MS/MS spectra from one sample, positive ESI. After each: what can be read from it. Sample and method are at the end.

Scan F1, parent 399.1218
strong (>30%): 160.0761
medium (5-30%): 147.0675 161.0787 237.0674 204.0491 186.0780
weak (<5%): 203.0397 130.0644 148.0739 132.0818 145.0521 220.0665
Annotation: C17H23N2O7S+; most likely C17H22N2O7S as [M+H]+. No structure assigned. Confidence 0.96. Retention time: 2.6 min.
Chance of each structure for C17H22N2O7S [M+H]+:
  COc1cccc2[nH]cc(CC(=NO)SC3OC(CO)C(O)C(O)C3O)c12, p=0.49
  not listed, p=0.51

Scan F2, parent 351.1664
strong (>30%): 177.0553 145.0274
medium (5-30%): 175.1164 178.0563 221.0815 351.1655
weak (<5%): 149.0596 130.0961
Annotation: C16H23N4O5+; most likely C16H22N4O5 as [M+H]+. No structure assigned. Likely class: Carboxylic acids and derivatives. Confidence 0.99. Retention time: 2.5 min.
Chance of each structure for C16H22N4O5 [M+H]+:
  COc1cc(C=CC(=O)NC(CCCNC(=N)N)C(=O)O)ccc1O (in silico), p=0.20
  COc1ccc(C=CC(=O)NC(CCCN=C(N)N)C(=O)O)cc1O, p=0.06
  not listed, p=0.74

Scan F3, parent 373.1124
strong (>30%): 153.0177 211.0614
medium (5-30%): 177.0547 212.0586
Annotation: C16H21O10+; most likely C16H20O10 as [M+H]+. No structure assigned. Confidence 0.98. Retention time: 2.0 min.
Chance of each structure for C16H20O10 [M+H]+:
  CC1C(=O)c2c(O)cc(O)cc2OC1OC1OC(CO)C(O)C(O)C1O, p=0.10
  CC1(O)CC(=O)c2c(O)cc(OC3OC(CO)C(O)C(O)C3O)cc2O1 (in silico), p=0.04
  not listed, p=0.86

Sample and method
Source given for the study: food metagenome
MS platform: maXis
Study design: Untargeted LC-MS/MS foodomics survey of many different foods (plants, meats, fish, teas, nuts) extracted with ethanol. Each sample is a different food item, so the design is a catalogue of food types rather than an intervention.
Food type: Cabbage_green_raw
Extract: ethanol
Method: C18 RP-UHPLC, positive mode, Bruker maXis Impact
Setting: food
Material: cabbage
Title: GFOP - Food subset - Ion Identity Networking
